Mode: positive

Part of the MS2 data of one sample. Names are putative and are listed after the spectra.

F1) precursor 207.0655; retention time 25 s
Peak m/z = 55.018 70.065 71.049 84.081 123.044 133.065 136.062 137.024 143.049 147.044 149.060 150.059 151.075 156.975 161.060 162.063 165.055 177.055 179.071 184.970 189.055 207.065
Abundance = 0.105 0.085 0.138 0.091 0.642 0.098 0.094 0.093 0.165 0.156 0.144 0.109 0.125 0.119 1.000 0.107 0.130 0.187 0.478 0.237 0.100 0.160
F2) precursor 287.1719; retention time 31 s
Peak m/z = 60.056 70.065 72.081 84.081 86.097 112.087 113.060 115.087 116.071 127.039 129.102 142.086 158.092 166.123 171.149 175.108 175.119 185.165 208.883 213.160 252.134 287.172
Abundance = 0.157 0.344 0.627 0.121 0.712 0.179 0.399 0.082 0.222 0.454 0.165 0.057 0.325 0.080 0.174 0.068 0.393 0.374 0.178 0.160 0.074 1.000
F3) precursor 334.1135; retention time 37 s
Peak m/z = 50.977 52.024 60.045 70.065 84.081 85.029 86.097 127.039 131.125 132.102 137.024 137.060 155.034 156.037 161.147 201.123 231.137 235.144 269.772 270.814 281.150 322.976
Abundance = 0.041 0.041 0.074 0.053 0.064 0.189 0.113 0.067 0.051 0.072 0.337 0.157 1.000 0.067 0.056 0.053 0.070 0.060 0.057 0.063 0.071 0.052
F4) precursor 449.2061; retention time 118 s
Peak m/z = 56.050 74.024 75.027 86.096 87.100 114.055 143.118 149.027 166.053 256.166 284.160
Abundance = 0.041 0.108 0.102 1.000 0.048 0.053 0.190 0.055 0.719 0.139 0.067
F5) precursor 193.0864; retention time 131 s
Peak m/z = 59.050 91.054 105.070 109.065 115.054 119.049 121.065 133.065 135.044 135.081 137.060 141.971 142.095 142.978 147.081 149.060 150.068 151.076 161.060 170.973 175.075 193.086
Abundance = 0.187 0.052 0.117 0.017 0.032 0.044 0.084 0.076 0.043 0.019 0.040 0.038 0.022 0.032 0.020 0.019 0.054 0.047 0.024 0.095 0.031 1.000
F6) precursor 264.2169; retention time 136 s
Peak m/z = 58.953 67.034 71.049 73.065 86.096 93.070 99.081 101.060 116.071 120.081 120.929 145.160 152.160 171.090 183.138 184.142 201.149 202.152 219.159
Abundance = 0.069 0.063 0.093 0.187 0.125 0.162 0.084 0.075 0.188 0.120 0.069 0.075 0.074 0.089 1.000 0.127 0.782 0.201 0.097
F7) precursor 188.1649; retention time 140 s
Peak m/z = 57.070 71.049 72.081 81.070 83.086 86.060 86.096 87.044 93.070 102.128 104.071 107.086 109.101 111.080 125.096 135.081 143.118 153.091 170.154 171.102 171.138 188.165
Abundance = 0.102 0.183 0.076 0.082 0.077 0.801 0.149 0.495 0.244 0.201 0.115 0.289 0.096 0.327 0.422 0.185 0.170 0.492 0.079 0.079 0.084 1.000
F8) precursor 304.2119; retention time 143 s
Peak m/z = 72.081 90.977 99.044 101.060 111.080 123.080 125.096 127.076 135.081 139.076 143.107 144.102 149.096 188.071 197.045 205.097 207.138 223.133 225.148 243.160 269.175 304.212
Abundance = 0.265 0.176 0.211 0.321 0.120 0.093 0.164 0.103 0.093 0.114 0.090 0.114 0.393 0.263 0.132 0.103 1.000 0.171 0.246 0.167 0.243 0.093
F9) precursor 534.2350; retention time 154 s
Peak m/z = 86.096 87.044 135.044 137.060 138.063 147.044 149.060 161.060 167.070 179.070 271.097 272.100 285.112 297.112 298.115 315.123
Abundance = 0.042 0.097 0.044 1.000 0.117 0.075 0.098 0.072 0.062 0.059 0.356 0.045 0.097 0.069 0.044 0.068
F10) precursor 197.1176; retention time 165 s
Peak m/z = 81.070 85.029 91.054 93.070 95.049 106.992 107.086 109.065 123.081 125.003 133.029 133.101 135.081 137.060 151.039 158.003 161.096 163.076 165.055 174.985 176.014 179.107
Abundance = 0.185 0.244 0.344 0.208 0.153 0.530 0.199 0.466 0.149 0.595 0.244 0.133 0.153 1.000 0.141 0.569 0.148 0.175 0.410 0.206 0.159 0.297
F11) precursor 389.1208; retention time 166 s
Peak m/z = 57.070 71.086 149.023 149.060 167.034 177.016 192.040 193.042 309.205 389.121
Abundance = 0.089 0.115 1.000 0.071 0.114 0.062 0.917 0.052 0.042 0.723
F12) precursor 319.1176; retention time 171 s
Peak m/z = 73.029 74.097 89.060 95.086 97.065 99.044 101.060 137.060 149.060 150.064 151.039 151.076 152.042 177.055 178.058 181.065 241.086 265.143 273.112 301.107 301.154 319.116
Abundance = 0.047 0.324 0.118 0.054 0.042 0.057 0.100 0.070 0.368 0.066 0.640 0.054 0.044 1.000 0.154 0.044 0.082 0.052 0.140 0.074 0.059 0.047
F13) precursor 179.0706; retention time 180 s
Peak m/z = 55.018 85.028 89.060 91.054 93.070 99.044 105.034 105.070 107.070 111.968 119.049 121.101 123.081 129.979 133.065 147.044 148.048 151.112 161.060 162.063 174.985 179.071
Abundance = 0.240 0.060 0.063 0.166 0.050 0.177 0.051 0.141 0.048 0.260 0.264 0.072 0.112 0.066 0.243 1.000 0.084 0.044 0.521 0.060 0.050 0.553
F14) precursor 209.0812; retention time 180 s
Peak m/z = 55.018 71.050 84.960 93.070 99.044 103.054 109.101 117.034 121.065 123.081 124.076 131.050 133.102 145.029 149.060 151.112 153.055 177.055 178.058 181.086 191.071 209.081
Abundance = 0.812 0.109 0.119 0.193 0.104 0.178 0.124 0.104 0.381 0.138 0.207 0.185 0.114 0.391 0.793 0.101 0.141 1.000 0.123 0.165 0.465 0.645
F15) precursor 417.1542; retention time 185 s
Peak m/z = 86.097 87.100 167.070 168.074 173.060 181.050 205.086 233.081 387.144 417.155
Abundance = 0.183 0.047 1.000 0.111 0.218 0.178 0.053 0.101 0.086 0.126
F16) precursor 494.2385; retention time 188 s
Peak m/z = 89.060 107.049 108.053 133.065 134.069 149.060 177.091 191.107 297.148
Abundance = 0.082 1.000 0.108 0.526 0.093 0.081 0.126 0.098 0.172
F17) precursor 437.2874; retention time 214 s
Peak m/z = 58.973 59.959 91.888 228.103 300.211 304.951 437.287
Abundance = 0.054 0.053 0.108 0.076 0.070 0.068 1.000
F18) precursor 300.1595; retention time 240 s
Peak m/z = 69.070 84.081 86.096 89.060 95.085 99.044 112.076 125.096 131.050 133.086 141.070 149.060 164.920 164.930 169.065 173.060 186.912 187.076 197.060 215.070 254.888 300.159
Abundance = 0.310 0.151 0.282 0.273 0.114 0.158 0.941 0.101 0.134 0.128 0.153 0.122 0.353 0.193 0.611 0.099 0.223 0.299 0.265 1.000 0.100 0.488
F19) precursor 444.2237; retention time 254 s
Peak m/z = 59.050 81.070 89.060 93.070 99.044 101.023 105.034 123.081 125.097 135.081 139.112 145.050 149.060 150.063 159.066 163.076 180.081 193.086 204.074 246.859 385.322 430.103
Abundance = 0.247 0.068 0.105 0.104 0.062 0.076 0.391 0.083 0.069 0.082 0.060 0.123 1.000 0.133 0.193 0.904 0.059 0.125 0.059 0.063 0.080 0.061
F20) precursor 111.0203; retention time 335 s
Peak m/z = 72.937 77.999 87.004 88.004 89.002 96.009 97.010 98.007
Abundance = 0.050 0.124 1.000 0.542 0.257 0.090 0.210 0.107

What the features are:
F1 (207.0655): Composition C11H11O4+; not identified further.
F2 (287.1719): Ion C12H23N4O4+, likely [M+H]+ of C12H22N4O4; structure open. Class: Carboxylic acids and derivatives.
Ranked candidates for C12H22N4O4 [M+H]+: CC(=O)CCCC(=O)NC(CCCNC(=N)N)C(=O)O (in silico) (12%) | CCC(=O)CCC(=O)NC(CCCNC(=N)N)C(=O)O (in silico) (3%) | not listed (85%)
F3 (334.1135): Ion C13H20NO9+, likely [M+NH4]+ of C13H16O9; structure open.
Ranked candidates for C13H16O9 [M+NH4]+: 2,3-dihydroxybenzoic acid 3-O-glucoside, O=C(O)c1cccc(OC2OC(CO)C(O)C(O)C2O)c1O (4%) | 2,5-dihydroxybenzoic acid 2-O-glucoside, O=C(O)c1cc(O)ccc1OC1OC(CO)C(O)C(O)C1O (3%) | gentisic acid 5-O-beta-glucoside, O=C(O)c1cc(OC2OC(CO)C(O)C(O)C2O)ccc1O (3%) | not listed (90%)
F4 (449.2061): Ion C18H33N4O7S+, likely [M+H]+ of C18H32N4O7S; structure open. Class: Polypeptides.
Ranked candidates for C18H32N4O7S [M+H]+: CC(=O)NC(C)C(=O)NCC(=O)NC(CC(C)C)C(=O)NC(CCS(C)=O)C(=O)O (in silico) (6%) | CCC(C)C(NC(=O)CNC(=O)C(C)NC(C)=O)C(=O)NC(CCS(C)=O)C(=O)O (in silico) (4%) | not listed (90%)
F5 (193.0864): Composition C11H13O3+; not identified further.
F6 (264.2169): Composition C13H30NO4+; not identified further.
F7 (188.1649): Ion C10H22NO2+, likely [M+H]+ of C10H21NO2; structure open.
F8 (304.2119): Best ion formula, uncertain: C15H30NO5+.
F9 (534.2350): Ion C27H36NO10+, likely [M+NH4]+ of C27H32O10; structure open. Class: Dibenzylbutane lignans.
Ranked candidates for C27H32O10 [M+NH4]+: COc1cc(C(O)C(CO)Oc2ccc(C(O)C(CO)c3ccc(O)c(OC)c3)cc2OC)ccc1O (44%) | COc1cc(C(O)C(CO)Oc2ccc(C(O)C(CO)Oc3ccccc3OC)cc2OC)ccc1O (6%) | not listed (50%)
F10 (197.1176): Composition C11H17O3+; not identified further.
F11 (389.1208): Ion C18H22NaO8+, likely [M+Na]+ of C18H22O8; structure open.
F12 (319.1176): Ion C17H19O6+, likely [M+H]+ of C17H18O6; structure open.
Ranked candidates for C17H18O6 [M+H]+: COc1cc(C(=O)C(CO)c2ccc(O)c(OC)c2)ccc1O (41%) | Erone, COc1cc(C(=O)C(CO)Oc2ccccc2OC)ccc1O (18%) | COc1ccc(C(=O)C(O)Cc2ccc(O)c(OC)c2)c(O)c1 (7%) | COc1ccc(O)c(C(=O)C(CO)c2ccc(OC)c(O)c2)c1 (4%) | not listed (30%)
F13 (179.0706): Tentative: Coniferyl aldehyde (C10H10O3, [M+H]+), COc1cc(C=CC=O)ccc1O, or a close isomer. (Benzenoids > Phenols)
F14 (209.0812): [M+H]+ of C11H12O4. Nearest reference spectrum Sinapaldehyde, COc1cc(C=CC=O)cc(OC)c1O; the fit is partial, so an isomer is as likely. Belongs to Benzenoids > Phenols.
F15 (417.1542): No confident match or formula.
F16 (494.2385): Level 2: 1,7-bis(4-hydroxyphenyl)-5-[(2R,3R,4S,5S,6R)-3,4,5-trihydroxy-6-(hydroxymethyl)oxan-2-yl]oxyheptan-3-one | C25H32O9 | [M+NH4]+ | C(O)C1OC(OC(CCc2ccc(O)cc2)CC(=O)CCc2ccc(O)cc2)C(O)C(O)C1O A positional isomer or stereoisomer could give the same spectrum. Belongs to Diarylheptanoids.
F17 (437.2874): Unassigned.
F18 (300.1595): Ion C18H22NO3+, likely [M+H]+ of C18H21NO3; structure open.
Ranked candidates for C18H21NO3 [M+H]+: O=C(C=CC=CC=Cc1ccc(O)c(O)c1)N1CCCCC1 (45%) | O=C(CC=CC=Cc1ccc2c(c1)OCO2)N1CCCCC1 (9%) | not listed (46%)
F19 (444.2237): Ion C21H34NO9+, likely [M+NH4]+ of C21H30O9; structure open. Class: Benzene and substituted derivatives.
F20 (111.0203): No annotation.
